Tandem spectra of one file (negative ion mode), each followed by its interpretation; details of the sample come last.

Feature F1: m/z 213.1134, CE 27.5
DOMINANT (above 20% of base peak): m/z 59.0138 [C2H3O2- (loss of C9H14O2)], 83.0503 [C5H7O- (loss of C6H10O3)]
INTERMEDIATE (5-20%): m/z 213.1134 [precursor]
MINOR (below 5%): m/z 92.1067, 111.0963, 114.0493, 171.1178, 197.0964
-> C11H17O4-; most likely C11H18O4 as [M-H]-. No structure assigned. Estimated probability 0.93.

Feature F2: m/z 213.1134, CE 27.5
DOMINANT (above 20% of base peak): m/z 59.0138 [C2H3O2- (loss of C9H14O2)], 83.0502 [C5H7O- (loss of C6H10O3)]
INTERMEDIATE (5-20%): m/z 213.1136 [precursor]
MINOR (below 5%): m/z 57.0345, 81.0709, 82.0084, 151.1129
-> C11H17O4-; most likely C11H18O4 as [M-H]-. No structure assigned. Estimated probability 0.93.

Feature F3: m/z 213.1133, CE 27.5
DOMINANT (above 20% of base peak): m/z 71.0501 [C4H7O- (loss of C7H10O3)], 127.1130 [C8H15O- (loss of C3H2O3)], 169.1234 [C10H17O2- (loss of CO2)], 213.1129 [precursor]
INTERMEDIATE (5-20%): m/z 59.0137 [C2H3O2- (loss of C9H14O2)], 69.0346 [C4H5O- (loss of C7H12O3)], 97.0295 [C5H5O2- (loss of C6H12O2)], 97.0660 [C6H9O- (loss of C5H8O3)], 115.0396 [C5H7O3- (loss of C6H10O)], 115.0764 [C6H11O2- (loss of C5H6O2)], 151.1128 [C10H15O- (loss of CH2O3)]
MINOR (below 5%): m/z 56.9486, 57.0346, 83.0502, 85.0295, 86.0159, 87.0452, 97.0356, 98.0884, 113.0973, 125.0972, 139.8502, 141.0915, 141.1284
-> C11H17O4-; most likely C11H18O4 as [M-H]-. No structure assigned. Estimated probability 0.99.

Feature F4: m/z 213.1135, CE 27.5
DOMINANT (above 20% of base peak): m/z 69.0346 [C4H5O- (loss of C7H12O3)], 71.0502 [C4H7O- (loss of C7H10O3)], 99.0815 [C6H11O- (loss of C5H6O3)], 169.1233 [C10H17O2- (loss of CO2)], 213.1136 [precursor]
INTERMEDIATE (5-20%): m/z 57.0346 [C3H5O- (loss of C8H12O3)], 81.0709 [C6H9- (loss of C5H8O4)], 83.0505 [C5H7O- (loss of C6H10O3)], 85.0661 [C5H9O- (loss of C6H8O3)], 97.0658 [C6H9O- (loss of C5H8O3)], 141.0922 [C8H13O2- (loss of C3H4O2)], 151.1125 [C10H15O- (loss of CH2O3)]
MINOR (below 5%): m/z 59.0137 [C2H3O2- (loss of C9H14O2)], 98.0375, 125.0968 [C8H13O- (loss of C3H4O3)]
-> C11H17O4-; most likely C11H18O4 as [M-H]-. No structure assigned. Estimated probability 0.99.

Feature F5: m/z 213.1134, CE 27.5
DOMINANT (above 20% of base peak): m/z 57.0346 [C3H5O- (loss of C8H12O3)], 69.0346 [C4H5O- (loss of C7H12O3)], 71.0502 [C4H7O- (loss of C7H10O3)], 85.0660 [C5H9O- (loss of C6H8O3)], 97.0657 [C6H9O- (loss of C5H8O3)], 99.0816 [C6H11O- (loss of C5H6O3)], 137.0972 [C9H13O- (loss of C2H4O3)], 151.1130 [C10H15O- (loss of CH2O3)], 169.1235 [C10H17O2- (loss of CO2)], 213.1130 [precursor]
INTERMEDIATE (5-20%): m/z 59.0140 [C2H3O2- (loss of C9H14O2)], 81.0710 [C6H9- (loss of C5H8O4)], 83.0503 [C5H7O- (loss of C6H10O3)], 92.1007, 141.0925 [C8H13O2- (loss of C3H4O2)]
MINOR (below 5%): m/z 95.0504, 98.0374, 123.0822, 125.0968, 133.1017, 135.0817 [C9H11O- (loss of C2H6O3)]
-> C11H17O4-; most likely C11H18O4 as [M-H]-. No structure assigned. Estimated probability 0.99.

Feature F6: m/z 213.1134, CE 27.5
DOMINANT (above 20% of base peak): m/z 59.0139 [C2H3O2- (loss of C9H14O2)], 83.0504 [C5H7O- (loss of C6H10O3)]
INTERMEDIATE (5-20%): m/z 213.1136 [precursor]
MINOR (below 5%): m/z 81.0710
-> C11H17O4-; most likely C11H18O4 as [M-H]-. No structure assigned. Estimated probability 0.93.

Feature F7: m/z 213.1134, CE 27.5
DOMINANT (above 20% of base peak): m/z 139.1130 [C9H15O- (loss of C2H2O3)], 151.1131 [C10H15O- (loss of CH2O3)]
INTERMEDIATE (5-20%): m/z 83.0504 [C5H7O- (loss of C6H10O3)], 183.1030 [C10H15O3- (loss of CH2O)]
MINOR (below 5%): m/z 55.0191, 59.0140, 95.0505, 97.0661 [C6H9O- (loss of C5H8O3)], 98.0374, 107.0506, 111.0819, 123.0819, 149.0972, 152.1167, 169.1239, 195.1031, 213.1137 [precursor]
-> C11H17O4-; most likely C11H18O4 as [M-H]-. No structure assigned. Estimated probability 0.99.

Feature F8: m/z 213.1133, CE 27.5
DOMINANT (above 20% of base peak): m/z 57.0345 [C3H5O- (loss of C8H12O3)], 69.0345 [C4H5O- (loss of C7H12O3)], 71.0502 [C4H7O- (loss of C7H10O3)], 81.0710 [C6H9- (loss of C5H8O4)], 85.0659 [C5H9O- (loss of C6H8O3)], 97.0656 [C6H9O- (loss of C5H8O3)], 99.0815 [C6H11O- (loss of C5H6O3)], 151.1127 [C10H15O- (loss of CH2O3)], 169.1234 [C10H17O2- (loss of CO2)], 183.1022 [C10H15O3- (loss of CH2O)], 213.1130 [precursor]
INTERMEDIATE (5-20%): m/z 83.0504 [C5H7O- (loss of C6H10O3)], 98.0372, 123.0819 [C8H11O- (loss of C3H6O3)], 125.0964 [C8H13O- (loss of C3H4O3)], 133.1025 [C10H13- (loss of CH4O4)], 139.1131 [C9H15O- (loss of C2H2O3)], 141.0920 [C8H13O2- (loss of C3H4O2)], 169.0868 [C9H13O3- (loss of C2H4O)], 195.1027 [C11H15O3- (loss of H2O)]
MINOR (below 5%): m/z 73.0485, 171.1444
-> C11H17O4-; most likely C11H18O4 as [M-H]-. No structure assigned. Estimated probability 0.99.

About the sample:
Organism listed for the study: Illicium henryi
Acquired on: Q Exactive
Dataset: Reference metabolome of Illicium henryi, several tissues, redundant spectra removed
